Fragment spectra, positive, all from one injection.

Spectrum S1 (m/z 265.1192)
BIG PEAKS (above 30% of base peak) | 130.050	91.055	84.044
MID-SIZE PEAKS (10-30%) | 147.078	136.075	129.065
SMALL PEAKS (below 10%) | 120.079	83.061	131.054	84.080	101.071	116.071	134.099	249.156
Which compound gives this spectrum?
Best structure, with high confidence: Phenylacetylglutamine, NC(=O)CCC(NC(=O)Cc1ccccc1)C(=O)O (C13H16N2O4, [M+H]+). Estimated probability 0.92. RT = 2.7 min.
Ranked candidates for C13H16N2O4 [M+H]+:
Phenylacetylglutamine, NC(=O)CCC(NC(=O)Cc1ccccc1)C(=O)O 0.92
something else 0.08
Peak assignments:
147.078: C5H11N2O3+ (loss of C8H6O)
136.075: C8H10NO+ (loss of C5H7NO3)
130.050: C5H8NO3+ (loss of C8H9NO)
129.065: C5H9N2O2+ (loss of C8H8O2)
116.071: C5H10NO2+ (loss of C8H7NO2)
101.071: C4H9N2O+ (loss of C9H8O3)
91.055: C7H7+ benzyl/tropylium
84.080: C5H10N+ (loss of C8H7NO4)
84.044: C4H6NO+ (loss of C9H11NO3)
83.061: C4H7N2+ (loss of C9H10O4)

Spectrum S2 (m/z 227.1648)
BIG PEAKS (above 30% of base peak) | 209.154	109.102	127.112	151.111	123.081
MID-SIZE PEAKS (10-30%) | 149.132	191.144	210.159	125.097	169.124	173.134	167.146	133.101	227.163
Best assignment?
Ion formula C13H23O3+; adduct and structure open. Estimated probability 1.00. RT = 3.0 min.
Peak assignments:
227.163: C13H23O3+ (precursor)
209.154: C13H21O2+ (loss of H2O)
191.144: C13H19O+ (loss of 2 H2O)
173.134: C13H17+ (loss of 3 H2O)
133.101: C10H13+ (loss of C3H10O3)
127.112: C8H15O+ (loss of C5H8O2)
125.097: C8H13O+ (loss of C5H10O2)
123.081: C8H11O+ (loss of C5H12O2)
109.102: C8H13+ (loss of C5H10O3)

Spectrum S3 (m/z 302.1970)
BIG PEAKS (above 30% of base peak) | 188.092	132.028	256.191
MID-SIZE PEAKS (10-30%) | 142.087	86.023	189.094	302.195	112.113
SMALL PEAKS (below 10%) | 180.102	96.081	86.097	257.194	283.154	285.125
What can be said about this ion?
Ion C15H28NO5+, likely [M+H]+ of C15H27NO5; structure open. Estimated probability 0.96. RT = 3.1 min.
Peak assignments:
302.195: C15H28NO5+ (precursor)
256.191: C14H26NO3+ (loss of CH2O2)
188.092: C8H14NO4+ (loss of C7H14O)
142.087: C7H12NO2+ (loss of C8H16O3)
132.028: C4H6NO4+ (loss of C11H22O)
112.113: C7H14N+ (loss of C8H14O5)
96.081: C6H10N+
86.097: C5H12N+
86.023: C3H4NO2+

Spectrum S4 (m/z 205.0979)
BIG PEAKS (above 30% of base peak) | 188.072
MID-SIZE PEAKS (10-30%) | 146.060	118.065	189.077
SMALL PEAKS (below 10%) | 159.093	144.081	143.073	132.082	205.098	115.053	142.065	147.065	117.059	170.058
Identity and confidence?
[M+H]+ of Tryptophan (C11H12N2O2); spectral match. C(c1c[nH]c2ccccc12)C(N)C(=O)O The spectrum does not separate it from O=C(O)CNCc1c[nH]c2ccccc12. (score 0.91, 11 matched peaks). RT = 2.5 min.
Peak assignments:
205.098: C11H13N2O2+ (precursor)
188.072: C11H10NO2+ (loss of NH3)
159.093: C10H11N2+ (loss of CH2O2)
146.060: C9H8NO+ (loss of C2H5NO)
144.081: C10H10N+ (loss of CH3NO2)
142.065: C10H8N+ (loss of CH5NO2)
132.082: C9H10N+ (loss of C2H3NO2)
118.065: C8H8N+ (loss of C3H5NO2)

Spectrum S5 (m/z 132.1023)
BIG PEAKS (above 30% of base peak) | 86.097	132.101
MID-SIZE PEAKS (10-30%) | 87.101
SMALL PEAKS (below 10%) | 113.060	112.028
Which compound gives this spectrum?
Ion C6H14NO2+, likely [M+H]+ of C6H13NO2; structure open. Estimated probability 0.99. RT = 2.2 min.
Ranked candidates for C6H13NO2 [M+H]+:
Leucine, CC(C)CC(N)C(=O)O 0.23
Isoleucine, CCC(C)C(N)C(=O)O 0.09
something else 0.68
Peak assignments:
132.101: C6H14NO2+ (precursor)
86.097: C5H12N+ (loss of CH2O2)

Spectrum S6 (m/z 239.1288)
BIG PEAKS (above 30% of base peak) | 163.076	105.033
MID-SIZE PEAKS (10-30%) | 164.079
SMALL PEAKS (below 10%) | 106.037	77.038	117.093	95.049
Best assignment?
Ion C13H19O4+, likely [M+H]+ of C13H18O4; structure open. Estimated probability 1.00. RT = 3.5 min.
Ranked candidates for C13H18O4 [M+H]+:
1-(2-hydroxypropoxy)propan-2-yl benzoate, CC(O)COCC(C)OC(=O)c1ccccc1 0.30
3-(3-hydroxypropoxy)propyl benzoate, O=C(OCCCOCCCO)c1ccccc1 0.12
2-(2-hydroxypropoxy)propyl benzoate, CC(O)COC(C)COC(=O)c1ccccc1 0.06
1-(1-hydroxypropan-2-yloxy)propan-2-yl benzoate, CC(CO)OCC(C)OC(=O)c1ccccc1 0.06
2-(1-hydroxypropan-2-yloxy)propyl benzoate, CC(CO)OC(C)COC(=O)c1ccccc1 0.03
something else 0.43
Peak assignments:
163.076: C10H11O2+ (loss of C3H8O2)
105.033: C7H5O+ (loss of C6H14O3)

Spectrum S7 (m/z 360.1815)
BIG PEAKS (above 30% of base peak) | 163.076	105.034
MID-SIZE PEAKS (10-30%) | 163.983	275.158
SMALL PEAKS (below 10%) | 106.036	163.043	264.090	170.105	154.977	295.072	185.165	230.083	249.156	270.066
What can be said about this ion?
Ion formula C20H26NO5+; adduct and structure open. Estimated probability 0.93. RT = 2.3 min.
Peak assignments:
163.076: C10H11O2+ (loss of C10H15NO3)
105.034: C7H5O+

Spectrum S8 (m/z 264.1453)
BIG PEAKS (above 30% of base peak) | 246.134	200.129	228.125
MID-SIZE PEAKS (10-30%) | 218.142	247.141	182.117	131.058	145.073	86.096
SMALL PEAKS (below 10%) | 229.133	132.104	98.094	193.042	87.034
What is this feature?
Ion C11H22NO6+, likely [M+H]+ of C11H21NO6; structure open. Estimated probability 0.95. RT = 0.6 min.
Ranked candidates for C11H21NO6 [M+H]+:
CC(C)CC(NCC(=O)C(O)C(O)CO)C(=O)O 0.19
CC(C)CC(NCC1(O)OCC(O)C1O)C(=O)O (in silico) 0.11
CCC(C)C(NCC(=O)C(O)C(O)CO)C(=O)O 0.04
something else 0.66
Peak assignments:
246.134: C11H20NO5+ (loss of H2O)
200.129: C10H18NO3+ (loss of CH2O2 + H2O)
182.117: C10H16NO2+ (loss of CH6O4)
86.096: C5H12N+ (loss of C6H10O6)

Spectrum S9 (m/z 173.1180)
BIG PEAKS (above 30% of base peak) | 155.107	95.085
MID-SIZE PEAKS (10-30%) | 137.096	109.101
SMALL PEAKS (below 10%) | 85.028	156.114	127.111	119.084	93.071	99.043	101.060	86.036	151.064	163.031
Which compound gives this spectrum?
Ion C9H17O3+, likely [M+H]+ of C9H16O3; structure open. Estimated probability 0.95. RT = 3.3 min.
Ranked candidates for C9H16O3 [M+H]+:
4-oxononanoic acid, CCCCCC(=O)CCC(=O)O 0.20
6-(2-hydroxybutyl)oxan-2-one, CCC(O)CC1CCCC(=O)O1 0.06
something else 0.74
Peak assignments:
155.107: C9H15O2+ (loss of H2O)
137.096: C9H13O+ (loss of 2 H2O)
127.111: C8H15O+ (loss of CH2O2)
109.101: C8H13+ (loss of CH2O2 + H2O)
93.071: C7H9+ (loss of C2H8O3)
85.028: C4H5O2+ (loss of C5H12O)

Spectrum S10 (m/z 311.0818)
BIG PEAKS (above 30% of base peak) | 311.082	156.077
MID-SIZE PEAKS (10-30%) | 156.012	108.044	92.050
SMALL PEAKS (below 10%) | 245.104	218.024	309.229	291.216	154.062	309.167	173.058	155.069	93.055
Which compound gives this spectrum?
[M+H]+, C12H14N4O4S, COc1cc(NS(=O)(=O)c2ccc(N)cc2)nc(OC)n1, Sulfadimethoxine [level 2] The isomer Sulfadoxine (COc1ncnc(NS(=O)(=O)c2ccc(N)cc2)c1OC) fits about as well. RT = 3.2 min.
Peak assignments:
311.082: C12H15N4O4S+ (precursor)
245.104: C12H13N4O2+ (loss of H2O2S)
218.024: C6H8N3O4S+ (loss of C6H7N)
173.058: C9H7N3O+•
156.077: C6H10N3O2+ (loss of C6H5NO2S)
156.012: C6H6NO2S+ (loss of C6H9N3O2)
154.062: C6H8N3O2+ (loss of C6H7NO2S)
108.044: C6H6NO+
92.050: C6H6N+

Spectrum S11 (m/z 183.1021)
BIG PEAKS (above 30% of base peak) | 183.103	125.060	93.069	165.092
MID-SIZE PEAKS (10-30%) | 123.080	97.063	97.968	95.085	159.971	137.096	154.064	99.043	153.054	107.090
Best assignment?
Ion formula C10H15O3+; adduct and structure open. Estimated probability 1.00. RT = 2.7 min.
Ranked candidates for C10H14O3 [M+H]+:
5-(2-oxopropyl)-5-propan-2-ylfuran-2-one, CC(=O)CC1(C(C)C)C=CC(=O)O1 0.10
UNII-14V1A0283O, CC(=O)CCC1=CC(=O)OC1(C)C 0.08
2-(hydroxymethyl)-2,3,4,6,7,8-hexahydrochromen-5-one, O=C1CCCC2=C1CCC(CO)O2 0.03
something else 0.79
Peak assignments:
183.103: C10H15O3+ (precursor)
165.092: C10H13O2+ (loss of H2O)
153.054: C8H9O3+ (loss of C2H6)
137.096: C9H13O+ (loss of CH2O2)
125.060: C7H9O2+ (loss of C3H6O)
123.080: C8H11O+ (loss of C2H4O2)
99.043: C5H7O2+ (loss of C5H8O)
95.085: C7H11+ (loss of C3H4O3)

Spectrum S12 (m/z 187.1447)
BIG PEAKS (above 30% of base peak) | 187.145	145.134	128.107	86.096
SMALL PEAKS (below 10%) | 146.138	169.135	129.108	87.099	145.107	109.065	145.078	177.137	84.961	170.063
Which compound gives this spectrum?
Ion formula C9H19N2O2+; adduct and structure open. Estimated probability 1.00. RT = 2.6 min.
Peak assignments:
187.145: C9H19N2O2+ (precursor)
169.135: C9H17N2O+ (loss of H2O)
145.134: C7H17N2O+ (loss of C2H2O)
128.107: C7H14NO+ (loss of C2H5NO)
86.096: C5H12N+ (loss of C4H7NO2)

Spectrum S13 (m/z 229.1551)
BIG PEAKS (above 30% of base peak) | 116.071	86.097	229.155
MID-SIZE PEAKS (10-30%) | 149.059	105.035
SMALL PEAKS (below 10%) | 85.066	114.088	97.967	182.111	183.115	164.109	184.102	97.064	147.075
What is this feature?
Ion C11H21N2O3+, likely [M+H]+ of C11H20N2O3; structure open. Estimated probability 0.98. RT = 2.6 min.
Ranked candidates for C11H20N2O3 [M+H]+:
H-Ile-Pro-OH, CCC(C)C(N)C(=O)N1CCCC1C(=O)O 0.20
Leucylproline, CC(C)CC(N)C(=O)N1CCCC1C(=O)O 0.11
something else 0.69
Peak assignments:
229.155: C11H21N2O3+ (precursor)
116.071: C5H10NO2+ (loss of C6H11NO)
105.035: C7H5O+ (loss of C4H16N2O2)
86.097: C5H12N+ (loss of C6H9NO3)
85.066: C5H9O+ (loss of C6H12N2O2)

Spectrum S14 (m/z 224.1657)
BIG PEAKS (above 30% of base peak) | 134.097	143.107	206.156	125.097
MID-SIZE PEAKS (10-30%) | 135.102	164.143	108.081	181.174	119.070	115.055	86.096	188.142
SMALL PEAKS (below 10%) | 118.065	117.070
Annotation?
Ion C13H22NO2+, likely [M+H]+ of C13H21NO2; structure open. Estimated probability 0.93. RT = 3.5 min.
Peak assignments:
164.143: C11H18N+ (loss of C2H4O2)
143.107: C8H15O2+ (loss of C5H7N)
134.097: C9H12N+ (loss of C4H10O2)
125.097: C8H13O+ (loss of C5H9NO)
118.065: C8H8N+ (loss of C5H14O2)
117.070: C9H9+ (loss of C4H13NO2)
115.055: C9H7+ (loss of C4H15NO2)
108.081: C7H10N+ (loss of C6H12O2)
86.096: C5H12N+ (loss of C8H10O2)

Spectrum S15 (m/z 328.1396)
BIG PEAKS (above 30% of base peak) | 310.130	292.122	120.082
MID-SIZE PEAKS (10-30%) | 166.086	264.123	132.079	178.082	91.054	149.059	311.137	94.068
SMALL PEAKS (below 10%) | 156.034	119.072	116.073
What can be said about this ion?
Ion formula C15H22NO7+; adduct and structure open. Estimated probability 0.99. RT = 1.3 min.
Peak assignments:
311.137: C15H21NO6+•
310.130: C15H20NO6+ (loss of H2O)
264.123: C14H18NO4+ (loss of CH2O2 + H2O)
166.086: C9H12NO2+ (loss of C6H10O5)
149.059: C9H9O2+ (loss of C6H13NO5)
120.082: C8H10N+
91.054: C7H7+

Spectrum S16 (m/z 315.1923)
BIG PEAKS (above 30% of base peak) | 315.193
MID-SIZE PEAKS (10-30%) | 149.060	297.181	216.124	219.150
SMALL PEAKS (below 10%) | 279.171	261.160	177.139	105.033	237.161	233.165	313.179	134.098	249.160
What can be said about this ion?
Formula only (level 4): C15H26N2O5, [M+H]+. RT = 2.6 min.
Peak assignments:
315.193: C15H27N2O5+ (precursor)
297.181: C15H25N2O4+ (loss of H2O)
279.171: C15H23N2O3+ (loss of 2 H2O)
261.160: C15H21N2O2+ (loss of 3 H2O)
249.160: C14H21N2O2+ (loss of CH6O3)
237.161: C13H21N2O2+ (loss of C2H6O3)
233.165: C14H21N2O+ (loss of CH6O4)
219.150: C13H19N2O+ (loss of C2H8O4)
216.124: C10H18NO4+ (loss of C5H9NO)
177.139: C11H17N2+ (loss of C4H10O5)
149.060: C9H9O2+ (loss of C6H18N2O3)
105.033: C7H5O+

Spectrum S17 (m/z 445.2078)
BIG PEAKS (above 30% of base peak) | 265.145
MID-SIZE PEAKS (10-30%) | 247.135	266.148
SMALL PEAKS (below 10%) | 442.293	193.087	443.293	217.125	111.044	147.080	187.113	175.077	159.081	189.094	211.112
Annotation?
C21H32O10, [M+H]+, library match (level 2). SMILES CC12COC(C)(CC(OC3OC(CO)C(O)C(O)C3O)C1)C2(O)C=CC(C)=CC(=O)O A positional isomer or stereoisomer could give the same spectrum. RT = 2.7 min.
Peak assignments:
265.145: C15H21O4+ (loss of C6H12O6)
211.112: C15H15O+
193.087: C11H13O3+
187.113: C13H15O+
175.077: C11H11O2+
159.081: C11H11O+
147.080: C10H11O+
111.044: C6H7O2+

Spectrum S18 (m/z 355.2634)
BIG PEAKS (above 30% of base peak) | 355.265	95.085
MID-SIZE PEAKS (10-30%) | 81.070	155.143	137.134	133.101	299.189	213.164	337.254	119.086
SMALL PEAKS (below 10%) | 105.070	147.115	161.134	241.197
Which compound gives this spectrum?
Ion formula C24H35O2+; adduct and structure open. Estimated probability 0.97. RT = 3.4 min.
Peak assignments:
355.265: C24H35O2+ (precursor)
337.254: C24H33O+ (loss of H2O)
213.164: C16H21+ (loss of C8H14O2)
155.143: C10H19O+
137.134: C10H17+
133.101: C10H13+
119.086: C9H11+
105.070: C8H9+
95.085: C7H11+
81.070: C6H9+

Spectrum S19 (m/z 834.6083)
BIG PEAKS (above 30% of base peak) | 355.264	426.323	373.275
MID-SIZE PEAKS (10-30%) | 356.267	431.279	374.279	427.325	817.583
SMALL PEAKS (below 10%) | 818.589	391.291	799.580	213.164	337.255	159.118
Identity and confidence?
Ion formula C48H84NO10+; adduct and structure open. Estimated probability 0.97. RT = 3.9 min.
Peak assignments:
817.583: C48H81O10+ (loss of NH3)
431.279: C26H39O5+
426.323: C24H44NO5+
373.275: C24H37O3+
355.264: C24H35O2+
213.164: C16H21+

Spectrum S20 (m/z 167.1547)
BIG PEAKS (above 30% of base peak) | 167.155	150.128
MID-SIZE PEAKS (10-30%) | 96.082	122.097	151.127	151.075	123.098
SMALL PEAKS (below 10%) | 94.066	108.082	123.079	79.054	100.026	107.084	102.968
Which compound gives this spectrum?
Ion formula C10H19N2+; adduct and structure open. Estimated probability 0.97. RT = 2.8 min.
Peak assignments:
167.155: C10H19N2+ (precursor)
150.128: C10H16N+ (loss of NH3)
122.097: C8H12N+ (loss of C2H7N)
108.082: C7H10N+ (loss of C3H9N)
96.082: C6H10N+ (loss of C4H9N)
79.054: C6H7+ (loss of C4H12N2)

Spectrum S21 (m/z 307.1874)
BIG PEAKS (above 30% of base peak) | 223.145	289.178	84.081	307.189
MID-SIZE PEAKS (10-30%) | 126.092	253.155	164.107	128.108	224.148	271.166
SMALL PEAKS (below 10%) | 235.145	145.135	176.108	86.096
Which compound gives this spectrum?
Ion C13H27N2O6+, likely [M+H]+ of C13H26N2O6; structure open. Estimated probability 0.99. RT = 0.5 min.
Ranked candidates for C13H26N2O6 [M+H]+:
CC(=O)NCCCCCNCC(=O)C(O)C(O)C(O)CO (in silico) 0.18
CC(=O)NCCCCCNCC1(O)OC(CO)C(O)C1O (in silico) 0.03
something else 0.79
Peak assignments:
307.189: C13H27N2O6+ (precursor)
289.178: C13H25N2O5+ (loss of H2O)
271.166: C13H23N2O4+ (loss of 2 H2O)
253.155: C13H21N2O3+ (loss of 3 H2O)
235.145: C13H19N2O2+ (loss of H8O4)
223.145: C12H19N2O2+ (loss of CH8O4)
176.108: C11H14NO+ (loss of C2H13NO5)
164.107: C10H14NO+ (loss of C3H13NO5)
145.135: C7H17N2O+ (loss of C6H10O5)
128.108: C7H14NO+ (loss of C6H13NO5)
126.092: C7H12NO+ (loss of C6H15NO5)
86.096: C5H12N+
84.081: C5H10N+

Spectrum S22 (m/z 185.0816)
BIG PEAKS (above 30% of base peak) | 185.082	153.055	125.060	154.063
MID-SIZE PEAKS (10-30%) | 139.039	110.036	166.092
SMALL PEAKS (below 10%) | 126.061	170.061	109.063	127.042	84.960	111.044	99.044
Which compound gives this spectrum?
Formula C9H12O4, ion [M+H]+. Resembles 3,4,5-Trimethoxyphenol (COc1cc(O)cc(OC)c1OC) but not peak for peak; possibly an isomer. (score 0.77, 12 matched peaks). RT = 2.7 min.
Peak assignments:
185.082: C9H13O4+ (precursor)
154.063: C8H10O3+•
153.055: C8H9O3+ (loss of CH4O)
139.039: C7H7O3+ (loss of C2H6O)
125.060: C7H9O2+ (loss of C2H4O2)
111.044: C6H7O2+ (loss of C3H6O2)
110.036: C6H6O2+•
99.044: C5H7O2+ (loss of C4H6O2)

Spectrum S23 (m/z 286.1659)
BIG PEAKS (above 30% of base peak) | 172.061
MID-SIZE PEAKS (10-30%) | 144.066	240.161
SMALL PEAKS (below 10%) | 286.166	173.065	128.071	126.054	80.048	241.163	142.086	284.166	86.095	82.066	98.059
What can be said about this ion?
Ion C14H24NO5+, likely [M+H]+ of C14H23NO5; structure open. Estimated probability 0.97. RT = 2.8 min.
Peak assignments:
286.166: C14H24NO5+ (precursor)
172.061: C7H10NO4+ (loss of C7H14O)
144.066: C6H10NO3+ (loss of C8H14O2)
128.071: C6H10NO2+ (loss of C8H14O3)

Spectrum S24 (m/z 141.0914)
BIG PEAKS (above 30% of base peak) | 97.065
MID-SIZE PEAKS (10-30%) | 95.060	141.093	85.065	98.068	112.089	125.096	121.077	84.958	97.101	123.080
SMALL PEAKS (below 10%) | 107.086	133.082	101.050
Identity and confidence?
Ion formula C8H13O2+; adduct and structure open. Estimated probability 0.99. RT = 2.6 min.
Peak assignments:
97.101: C7H13+ (loss of CO2)
97.065: C6H9O+ (loss of C2H4O)
85.065: C5H9O+ (loss of C3H4O)

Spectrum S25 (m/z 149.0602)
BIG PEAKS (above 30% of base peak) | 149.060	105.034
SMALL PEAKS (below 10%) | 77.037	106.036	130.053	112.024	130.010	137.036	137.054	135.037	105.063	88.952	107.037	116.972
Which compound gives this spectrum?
Ion C9H9O2+, likely [M+H]+ of C9H8O2; structure open. Estimated probability 0.94. RT = 3.7 min.
Ranked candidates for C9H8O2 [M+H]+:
Vinyl benzoate, C=COC(=O)c1ccccc1 0.36
2,4-benzodioxepine, C1=c2ccccc2=COCO1 0.06
something else 0.58
Peak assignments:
149.060: C9H9O2+ (precursor)
105.034: C7H5O+ (loss of C2H4O)

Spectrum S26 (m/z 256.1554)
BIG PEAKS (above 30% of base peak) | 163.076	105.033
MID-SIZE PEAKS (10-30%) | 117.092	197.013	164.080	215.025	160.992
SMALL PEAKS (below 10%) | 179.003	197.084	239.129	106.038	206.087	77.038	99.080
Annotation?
Ion C13H22NO4+, likely [M+NH4]+ of C13H18O4; structure open. Estimated probability 0.99. RT = 3.6 min.
Ranked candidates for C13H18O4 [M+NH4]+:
1-(2-hydroxypropoxy)propan-2-yl benzoate, CC(O)COCC(C)OC(=O)c1ccccc1 0.28
1-(1-hydroxypropan-2-yloxy)propan-2-yl benzoate, CC(CO)OCC(C)OC(=O)c1ccccc1 0.09
2-(2-hydroxypropoxy)propyl benzoate, CC(O)COC(C)COC(=O)c1ccccc1 0.07
2-(1-hydroxypropan-2-yloxy)propyl benzoate, CC(CO)OC(C)COC(=O)c1ccccc1 0.03
something else 0.53
Peak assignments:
239.129: C13H19O4+ (loss of NH3)
163.076: C10H11O2+ (loss of C3H11NO2)
117.092: C6H13O2+ (loss of C7H9NO2)
105.033: C7H5O+ (loss of C6H17NO3)
99.080: C6H11O+ (loss of C7H11NO3)
77.038: C6H5+ (loss of C7H17NO4)

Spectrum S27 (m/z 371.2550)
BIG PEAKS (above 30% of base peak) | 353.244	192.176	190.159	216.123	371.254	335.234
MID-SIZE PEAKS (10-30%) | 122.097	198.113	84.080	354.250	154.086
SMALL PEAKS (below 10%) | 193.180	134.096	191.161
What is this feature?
Ion C19H35N2O5+, likely [M+H]+ of C19H34N2O5; structure open. Estimated probability 0.90. RT = 3.1 min.
Peak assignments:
371.254: C19H35N2O5+ (precursor)
353.244: C19H33N2O4+ (loss of H2O)
335.234: C19H31N2O3+ (loss of 2 H2O)
216.123: C10H18NO4+ (loss of C9H17NO)
198.113: C10H16NO3+ (loss of C9H19NO2)
192.176: C13H22N+ (loss of C6H13NO5)
190.159: C13H20N+ (loss of C6H15NO5)
154.086: C8H12NO2+
122.097: C8H12N+

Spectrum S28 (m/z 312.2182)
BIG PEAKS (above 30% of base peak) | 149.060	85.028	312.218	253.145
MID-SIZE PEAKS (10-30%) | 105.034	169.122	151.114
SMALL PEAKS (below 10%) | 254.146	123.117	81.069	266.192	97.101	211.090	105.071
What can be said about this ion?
Ion formula C17H30NO4+; adduct and structure open. Estimated probability 0.96. RT = 3.4 min.
Peak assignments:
312.218: C17H30NO4+ (precursor)
169.122: C10H17O2+ (loss of C7H13NO2)
149.060: C9H9O2+ (loss of C8H21NO2)
123.117: C9H15+ (loss of C8H15NO4)
105.071: C8H9+
105.034: C7H5O+
97.101: C7H13+
85.028: C4H5O2+
81.069: C6H9+

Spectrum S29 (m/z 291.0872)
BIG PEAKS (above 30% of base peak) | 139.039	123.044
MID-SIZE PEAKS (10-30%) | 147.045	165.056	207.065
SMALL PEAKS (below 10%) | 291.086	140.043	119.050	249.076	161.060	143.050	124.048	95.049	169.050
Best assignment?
Level 2: epicatechin | C15H14O6 | [M+H]+ | Oc1cc(O)c2c(c1)OC(c1ccc(O)c(O)c1)C(O)C2 Ambiguous: 3`,4,4`,5,7-Pentahydroxyflavan (Oc1cc(O)c2c(c1)OC(c1ccc(O)c(O)c1)CC2O) fits too. RT = 2.7 min.
Peak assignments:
291.086: C15H15O6+ (precursor)
249.076: C13H13O5+ (loss of C2H2O)
207.065: C11H11O4+ (loss of C4H4O2)
169.050: C8H9O4+ (loss of C7H6O2)
161.060: C10H9O2+ (loss of C5H6O4)
147.045: C9H7O2+ (loss of C6H8O4)
143.050: C10H7O+ (loss of C5H8O5)
139.039: C7H7O3+ (loss of C8H8O3)
123.044: C7H7O2+ (loss of C8H8O4)
119.050: C8H7O+ (loss of C7H8O5)
95.049: C6H7O+ (loss of C9H8O5)

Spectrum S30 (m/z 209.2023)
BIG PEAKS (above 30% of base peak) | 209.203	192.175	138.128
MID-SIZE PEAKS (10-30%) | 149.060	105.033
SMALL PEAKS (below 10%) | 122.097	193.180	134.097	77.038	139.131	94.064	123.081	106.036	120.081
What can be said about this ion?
Ion formula C13H25N2+; adduct and structure open. Estimated probability 0.94. RT = 3.3 min.
Peak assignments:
209.203: C13H25N2+ (precursor)
192.175: C13H22N+ (loss of NH3)
138.128: C9H16N+ (loss of C4H9N)
122.097: C8H12N+ (loss of C5H13N)

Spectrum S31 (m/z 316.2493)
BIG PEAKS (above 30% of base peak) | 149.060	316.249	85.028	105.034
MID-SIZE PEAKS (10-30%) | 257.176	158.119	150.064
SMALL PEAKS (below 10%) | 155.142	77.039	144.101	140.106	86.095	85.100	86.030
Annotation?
Fragments are those of a acylcarnitine. Mass fits CAR 10:0, C17H33NO4, as [M+H]+. RT = 3.6 min.
Peak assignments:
316.249: C17H34NO4+ (precursor)
257.176: C14H25O4+ (loss of C3H9N)
158.119: C8H16NO2+ (loss of C9H18O2)
149.060: C9H9O2+ (loss of C8H25NO2)
105.034: C7H5O+
85.028: C4H5O2+

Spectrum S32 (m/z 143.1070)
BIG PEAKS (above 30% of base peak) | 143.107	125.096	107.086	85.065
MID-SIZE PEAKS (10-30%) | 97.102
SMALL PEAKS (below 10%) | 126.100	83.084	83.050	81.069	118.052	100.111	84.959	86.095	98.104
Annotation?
Ion formula C8H15O2+; adduct and structure open. Estimated probability 1.00. RT = 2.6 min.
Peak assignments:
143.107: C8H15O2+ (precursor)
125.096: C8H13O+ (loss of H2O)
107.086: C8H11+ (loss of 2 H2O)
97.102: C7H13+ (loss of CH2O2)
85.065: C5H9O+ (loss of C3H6O)
83.050: C5H7O+ (loss of C3H8O)

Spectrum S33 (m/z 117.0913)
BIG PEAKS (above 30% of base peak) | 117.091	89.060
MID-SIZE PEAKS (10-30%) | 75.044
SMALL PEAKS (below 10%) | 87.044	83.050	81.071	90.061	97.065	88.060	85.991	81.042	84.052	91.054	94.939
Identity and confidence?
Ion C6H13O2+, likely [M+H]+ of C6H12O2; structure open. Likely class: Fatty Acyls. Estimated probability 0.99. RT = 3.2 min.
Ranked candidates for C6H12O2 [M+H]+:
hexanoate, CCCCCC(=O)O 0.37
4-Methylvaleric acid, CC(C)CCC(=O)O 0.07
2-Methylvaleric Acid, CCCC(C)C(=O)O 0.04
2,2-dimethylbutyric acid, CCC(C)(C)C(=O)O 0.03
2-ethylbutyric acid, CCC(CC)C(=O)O 0.03
something else 0.46
Peak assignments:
117.091: C6H13O2+ (precursor)
89.060: C4H9O2+ (loss of C2H4)
87.044: C4H7O2+ (loss of C2H6)
83.050: C5H7O+ (loss of CH6O)
81.071: C6H9+ (loss of 2 H2O)
75.044: C3H7O2+ (loss of C3H6)

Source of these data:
Organism or sample type: Homo sapiens
Acquired on: maXis
Preparation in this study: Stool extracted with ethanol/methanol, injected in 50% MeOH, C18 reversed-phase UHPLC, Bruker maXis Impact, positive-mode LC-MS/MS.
Material: stool
Extract: ethanol extraction
Clinical group: rotavirus vaccine non-responder
Recent antibiotic use: <1 month
Data set: CMI - UVA Fecal Metabolomics 10.11.2018
Accession: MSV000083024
